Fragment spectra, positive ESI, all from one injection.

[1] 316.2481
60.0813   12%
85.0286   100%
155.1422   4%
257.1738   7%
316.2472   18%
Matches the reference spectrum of CAR 10:0: C17H33NO4, ion [M+H]+. Branching and the place of the chain on the backbone are not determined. Elutes at 532 s.

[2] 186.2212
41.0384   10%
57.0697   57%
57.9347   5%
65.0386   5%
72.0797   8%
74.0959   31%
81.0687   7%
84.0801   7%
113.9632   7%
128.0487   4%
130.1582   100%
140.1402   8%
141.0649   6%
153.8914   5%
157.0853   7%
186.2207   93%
Main product ions: 130.1582 C8H20N+, 74.0959 C4H12N+, 72.0797 C4H10N+, 57.0697 C4H9+, 41.0384 C3H5+. Ion formula C12H28N+; adduct and structure open. Likely class: Organonitrogen compounds. Estimated probability 1.00. Elutes at 546 s.

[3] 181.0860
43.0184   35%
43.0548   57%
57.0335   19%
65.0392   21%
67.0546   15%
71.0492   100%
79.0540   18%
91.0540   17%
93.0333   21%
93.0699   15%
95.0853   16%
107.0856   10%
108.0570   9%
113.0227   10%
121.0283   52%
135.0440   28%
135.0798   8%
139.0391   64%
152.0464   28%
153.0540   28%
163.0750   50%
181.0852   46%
Ion formula C10H13O3+; adduct and structure open. May be an in-source fragment. Estimated probability 1.00. Elutes at 551 s.

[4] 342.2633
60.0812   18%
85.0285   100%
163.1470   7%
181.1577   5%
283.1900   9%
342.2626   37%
Fragments are those of a acylcarnitine. Mass fits CAR 12:1, C19H35NO4, as [M+H]+. Elutes at 559 s.

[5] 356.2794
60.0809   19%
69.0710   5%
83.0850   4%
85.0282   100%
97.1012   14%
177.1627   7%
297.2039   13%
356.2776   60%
[M+H]+ of CAR 13:1, C20H37NO4 (rule-based lipid annotation). Elutes at 585 s.

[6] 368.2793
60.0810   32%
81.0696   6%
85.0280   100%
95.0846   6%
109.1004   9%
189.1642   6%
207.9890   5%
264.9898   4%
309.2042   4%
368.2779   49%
Level 3: CAR 14:2 | C21H37NO4 | [M+H]+. Elutes at 590 s.

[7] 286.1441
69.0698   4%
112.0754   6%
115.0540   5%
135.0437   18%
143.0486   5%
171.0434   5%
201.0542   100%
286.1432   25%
Fragments: 201.0542 C12H9O3+, 135.0437 C8H7O2+. Putatively Piperine (C17H19NO3, [M+H]+): C1CCCCN1C(=O)C=CC=Cc1ccc2c(c1)OCO2. Elutes at 594 s.

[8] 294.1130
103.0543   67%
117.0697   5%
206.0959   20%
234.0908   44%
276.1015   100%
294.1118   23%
Neutral formula C18H15NO3 ([M+H]+); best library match oxaprozin, SMILES O=C(O)CCc1nc(-c2ccccc2)c(-c2ccccc2)o1. Elutes at 599 s.

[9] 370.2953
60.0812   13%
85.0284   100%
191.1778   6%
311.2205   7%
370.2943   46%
Assigned ions: 311.2205 C18H31O4+, 85.0284 C4H5O2+, 60.0812 C3H10N+. Level 3: CAR 14:1 | C21H39NO4 | [M+H]+. The chain is known only by its carbons and double bonds. Elutes at 607 s.

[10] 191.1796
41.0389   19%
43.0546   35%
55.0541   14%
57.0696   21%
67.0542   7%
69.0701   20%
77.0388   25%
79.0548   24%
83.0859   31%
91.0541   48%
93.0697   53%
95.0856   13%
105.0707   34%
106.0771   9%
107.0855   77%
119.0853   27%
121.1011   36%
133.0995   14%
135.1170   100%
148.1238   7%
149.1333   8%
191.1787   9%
Fragment formulas: 135.1170 C10H15+, 107.0855 C8H11+, 93.0697 C7H9+, 91.0541 C7H7+. Ion formula C14H23+; adduct and structure open. Estimated probability 1.00. Elutes at 627 s.

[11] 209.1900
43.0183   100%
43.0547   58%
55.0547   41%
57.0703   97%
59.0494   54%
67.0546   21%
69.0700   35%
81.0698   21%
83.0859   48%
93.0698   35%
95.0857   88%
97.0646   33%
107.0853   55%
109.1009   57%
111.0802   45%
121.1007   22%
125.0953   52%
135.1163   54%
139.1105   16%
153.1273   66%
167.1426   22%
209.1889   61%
Main product ions: 57.0703 C4H9+, 43.0183 C2H3O+. Ion formula C14H25O+; adduct and structure open. Estimated probability 1.00. Elutes at 629 s.

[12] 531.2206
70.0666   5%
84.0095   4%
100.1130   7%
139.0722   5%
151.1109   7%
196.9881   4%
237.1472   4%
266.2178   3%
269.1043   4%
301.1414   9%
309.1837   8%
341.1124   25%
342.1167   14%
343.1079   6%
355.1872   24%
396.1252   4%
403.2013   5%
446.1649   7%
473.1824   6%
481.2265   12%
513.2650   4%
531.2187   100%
No confident match or formula. Elutes at 641 s.

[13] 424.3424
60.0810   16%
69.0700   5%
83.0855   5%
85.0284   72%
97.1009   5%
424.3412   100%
Fragments: 97.1009 C7H13+, 85.0284 C4H5O2+, 60.0810 C3H10N+. Ion formula C25H46NO4+; adduct and structure open. Likely class: Fatty Acyls. Estimated probability 1.00. Elutes at 646 s.

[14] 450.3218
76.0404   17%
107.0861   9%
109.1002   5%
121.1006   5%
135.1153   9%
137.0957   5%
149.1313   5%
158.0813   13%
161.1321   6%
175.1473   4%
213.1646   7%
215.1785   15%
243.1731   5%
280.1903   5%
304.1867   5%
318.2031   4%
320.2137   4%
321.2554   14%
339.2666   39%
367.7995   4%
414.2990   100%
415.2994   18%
[M+H]+ of C26H43NO5: Glycoursodeoxycholic acid, CC(CCC(=O)NCC(=O)O)C1CCC2C3C(O)CC4CC(O)CCC4(C)C3CCC12C, or an isomer much like it. Estimated probability 0.94. Elutes at 652 s.
Chance of each structure for C26H43NO5 [M+H]+: glycodeoxycholic acid, CC(CCC(=O)NCC(=O)O)C1CCC2C3CCC4CC(O)CCC4(C)C3CC(O)C12C, p=30% | Glycoursodeoxycholic acid, CC(CCC(=O)NCC(=O)O)C1CCC2C3C(O)CC4CC(O)CCC4(C)C3CCC12C, p=11% | other, p=59%

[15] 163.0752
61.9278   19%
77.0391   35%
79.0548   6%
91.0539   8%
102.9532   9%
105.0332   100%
Main product ions: 105.0332 C7H5O+, 77.0391 C6H5+. Ion formula C10H11O2+; adduct and structure open. Estimated probability 1.00. Elutes at 653 s.
Chance of each structure: Allyl benzoate, C=CCOC(=O)c1ccccc1 as [M+H]+, p=21% | Benzoylacetone, CC(=O)CC(=O)c1ccccc1 as [M+H]+, p=7% | cyclopropyl benzoate, O=C(OC1CC1)c1ccccc1 as [M+H]+, p=4% | 3-hydroxypropyl benzoate, O=C(OCCCO)c1ccccc1 as [M+H-H2O]+, p=3% | 2-hydroxypropyl benzoate, CC(O)COC(=O)c1ccccc1 as [M+H-H2O]+, p=3% | other, p=62%

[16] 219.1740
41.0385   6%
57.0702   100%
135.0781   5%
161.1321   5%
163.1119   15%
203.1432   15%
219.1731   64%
Ion formula C15H23O+; adduct and structure open. Estimated probability 1.00. Elutes at 658 s.
Chance of each structure for C15H22O [M+H]+: C=C1C=C(C(C)(C)C)C(=O)C(C(C)(C)C)=C1, p=17% | 3,5-Di-tert-butylbenzaldehyde, CC(C)(C)c1cc(C=O)cc(C(C)(C)C)c1, p=5% | other, p=78%

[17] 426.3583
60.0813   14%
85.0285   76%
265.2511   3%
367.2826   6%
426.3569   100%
Main product ions: 85.0285 C4H5O2+, 60.0813 C3H10N+. Ion formula C25H48NO4+; adduct and structure open. Estimated probability 1.00. Elutes at 661 s.

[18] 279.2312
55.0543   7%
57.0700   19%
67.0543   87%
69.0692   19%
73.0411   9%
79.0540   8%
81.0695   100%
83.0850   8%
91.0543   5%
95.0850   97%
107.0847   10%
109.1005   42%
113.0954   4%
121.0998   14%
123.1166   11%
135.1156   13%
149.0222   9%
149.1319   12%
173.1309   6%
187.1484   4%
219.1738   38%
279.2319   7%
Ion formula C18H31O2+; adduct and structure open. Estimated probability 1.00. Elutes at 667 s.

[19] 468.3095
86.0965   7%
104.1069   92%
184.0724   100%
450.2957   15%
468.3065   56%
lysophosphatidylcholine; LPC 14:0; C22H46NO7P; [M+H]+. Elutes at 681 s.

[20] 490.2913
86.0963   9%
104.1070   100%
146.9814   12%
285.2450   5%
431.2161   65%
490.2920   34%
Losses: C3H9N (trimethylamine) to 431.2161. Diagnostic: 104.1070 choline. Lipid LPC 14:0 (C22H46NO7P, [M+Na]+), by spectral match. Elutes at 682 s.

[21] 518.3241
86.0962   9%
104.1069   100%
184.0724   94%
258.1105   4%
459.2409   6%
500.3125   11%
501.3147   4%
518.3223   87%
[M+H]+ of LPC 18:3, C26H48NO7P (rule-based lipid annotation). Elutes at 687 s.

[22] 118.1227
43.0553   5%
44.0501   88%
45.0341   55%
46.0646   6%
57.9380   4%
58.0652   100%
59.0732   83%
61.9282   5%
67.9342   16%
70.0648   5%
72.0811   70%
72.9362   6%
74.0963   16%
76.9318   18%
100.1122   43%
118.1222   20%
Formula C6H15NO, ion [M+H]+. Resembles N,N-Diethylethanolamine (CCN(CC)CCO) but not peak for peak; possibly an isomer. Elutes at 691 s.

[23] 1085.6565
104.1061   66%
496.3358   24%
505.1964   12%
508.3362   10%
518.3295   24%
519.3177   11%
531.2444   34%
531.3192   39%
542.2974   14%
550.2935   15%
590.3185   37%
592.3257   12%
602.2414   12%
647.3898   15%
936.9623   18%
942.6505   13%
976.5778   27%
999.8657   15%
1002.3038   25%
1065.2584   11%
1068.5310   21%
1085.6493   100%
Unknown. Elutes at 703 s.

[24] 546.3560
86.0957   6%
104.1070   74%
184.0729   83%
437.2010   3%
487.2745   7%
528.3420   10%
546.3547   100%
Peaks explained: 528.3420 C28H51NO6P+, 184.0729 C5H15NO4P+, 104.1070 C5H14NO+, 86.0957 C5H12N+. LPC 20:3, C28H52NO7P, [M+H]+; lysophosphatidylcholine by its class-specific fragments. Elutes at 713 s.

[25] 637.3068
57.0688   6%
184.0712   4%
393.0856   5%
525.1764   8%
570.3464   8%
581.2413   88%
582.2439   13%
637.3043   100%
Unassigned. Elutes at 717 s.

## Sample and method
Organism: Homo sapiens
Acquired on: 6545 Q-TOF LC/MS
Data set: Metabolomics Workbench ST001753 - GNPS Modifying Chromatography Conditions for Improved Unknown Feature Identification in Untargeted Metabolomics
